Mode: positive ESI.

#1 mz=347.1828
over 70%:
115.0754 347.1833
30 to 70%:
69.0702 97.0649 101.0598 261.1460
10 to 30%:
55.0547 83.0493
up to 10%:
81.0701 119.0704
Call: Ion formula C18H28NaO5+; adduct and structure open. This ion alone may not settle the call. Confidence 0.97. Eluted at 205 s.

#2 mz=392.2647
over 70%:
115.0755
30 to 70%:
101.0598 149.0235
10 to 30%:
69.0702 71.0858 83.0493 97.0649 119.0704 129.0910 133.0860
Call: Fragments: 149.0235 C8H5O3+, 115.0755 C6H11O2+, 101.0598 C5H9O2+, 69.0702 C5H9+. Ion C19H38NO7+, likely [M+NH4]+ of C19H34O7; structure open. Confidence 0.90. Eluted at 219 s.

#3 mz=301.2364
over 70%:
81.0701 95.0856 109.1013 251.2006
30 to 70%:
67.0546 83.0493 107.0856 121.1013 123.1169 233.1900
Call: Fragment formulas: 251.2006 C16H27O2+, 123.1169 C9H15+, 109.1013 C8H13+, 95.0856 C7H11+, 81.0701 C6H9+, 67.0546 C5H7+. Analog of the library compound (O=C(O)CCCCCCCCCCC(=O)CCCCC(=O)O); mass difference -13.9793, +H2 -O. Likely C17H32O4, observed as [M+H]+. The formula is firmer than the structure. Eluted at 230 s.

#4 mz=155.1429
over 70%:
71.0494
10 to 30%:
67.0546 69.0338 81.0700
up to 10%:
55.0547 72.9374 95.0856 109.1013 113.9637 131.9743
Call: Fragments: 109.1013 C8H13+, 81.0700 C6H9+, 71.0494 C4H7O+, 69.0338 C4H5O+, 67.0546 C5H7+. Ion C10H19O+, likely [M+H]+ of C10H18O; structure open. Confidence 0.97. Eluted at 207 s.
Structure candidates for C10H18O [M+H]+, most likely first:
Linalool, C=CC(C)(O)CCC=C(C)C: 0.32
other: 0.68

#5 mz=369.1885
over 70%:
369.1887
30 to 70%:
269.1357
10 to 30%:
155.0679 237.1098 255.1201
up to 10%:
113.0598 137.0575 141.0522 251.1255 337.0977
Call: Main product ions: 269.1357 C12H22NaO5+, 255.1201 C11H20NaO5+, 237.1098 C11H18NaO4+, 155.0679 C6H12NaO3+. Ion C17H30NaO7+, likely [M+Na]+ of C17H30O7; structure open. Confidence 0.97. Eluted at 202 s.

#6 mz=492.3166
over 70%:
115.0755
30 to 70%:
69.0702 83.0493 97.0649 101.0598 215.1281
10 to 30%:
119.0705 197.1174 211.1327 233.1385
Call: Main product ions: 115.0755 C6H11O2+, 97.0649 C6H9O+. Ion C24H46NO9+, likely [M+NH4]+ of C24H42O9; structure open. Confidence 0.94. Eluted at 228 s.

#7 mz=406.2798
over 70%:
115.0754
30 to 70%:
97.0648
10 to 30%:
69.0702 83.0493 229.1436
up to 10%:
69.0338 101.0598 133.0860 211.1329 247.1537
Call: Fragment formulas: 115.0754 C6H11O2+, 97.0648 C6H9O+, 83.0493 C5H7O+, 69.0702 C5H9+. Ion C20H40NO7+, likely [M+NH4]+ of C20H36O7; structure open. Confidence 0.97. Eluted at 213 s.

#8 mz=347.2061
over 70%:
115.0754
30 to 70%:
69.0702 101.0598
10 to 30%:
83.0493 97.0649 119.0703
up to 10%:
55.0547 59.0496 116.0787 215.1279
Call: Assigned ions: 115.0754 C6H11O2+, 101.0598 C5H9O2+, 69.0702 C5H9+. Ion C17H31O7+, likely [M+H]+ of C17H30O7; structure open. Confidence 0.97. Eluted at 202 s.

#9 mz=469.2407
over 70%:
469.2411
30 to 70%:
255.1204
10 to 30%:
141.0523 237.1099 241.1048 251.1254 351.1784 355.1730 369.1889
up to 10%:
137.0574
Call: Fragments: 255.1204 C11H20NaO5+, 237.1099 C11H18NaO4+. Ion C22H38NaO9+, likely [M+Na]+ of C22H38O9; structure open. Confidence 0.97. Eluted at 227 s.

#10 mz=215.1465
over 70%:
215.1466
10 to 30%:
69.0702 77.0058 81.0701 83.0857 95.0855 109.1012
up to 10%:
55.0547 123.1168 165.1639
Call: Main product ions: 109.1012 C8H13+, 95.0855 C7H11+, 83.0857 C6H11+, 69.0702 C5H9+. Tentative composition C12H23OS+. Confidence 0.65. Eluted at 201 s.

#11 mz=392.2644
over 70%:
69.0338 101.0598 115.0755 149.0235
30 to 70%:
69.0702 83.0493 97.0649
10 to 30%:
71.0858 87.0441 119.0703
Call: Assigned ions: 149.0235 C8H5O3+, 115.0755 C6H11O2+, 69.0338 C4H5O+. Ion C19H38NO7+, likely [M+NH4]+ of C19H34O7; structure open. Confidence 0.93. Eluted at 199 s.

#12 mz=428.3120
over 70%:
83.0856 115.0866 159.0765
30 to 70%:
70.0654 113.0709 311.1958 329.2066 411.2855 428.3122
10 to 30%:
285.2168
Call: Fragment formulas: 411.2855 C22H39N2O5+, 159.0765 C6H11N2O3+, 115.0866 C5H11N2O+, 83.0856 C6H11+. Ion C22H42N3O5+, likely [M+H]+ of C22H41N3O5; structure open. Confidence 0.82. Eluted at 200 s.

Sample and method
Source given for the study: environmental samples
MS platform: Q Exactive
Study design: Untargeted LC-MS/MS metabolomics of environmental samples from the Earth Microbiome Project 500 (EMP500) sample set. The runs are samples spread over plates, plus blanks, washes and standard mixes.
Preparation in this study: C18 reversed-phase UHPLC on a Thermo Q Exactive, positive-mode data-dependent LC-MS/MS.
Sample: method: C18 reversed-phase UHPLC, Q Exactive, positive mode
Data set: EMP 500 Metabolomics
Tags: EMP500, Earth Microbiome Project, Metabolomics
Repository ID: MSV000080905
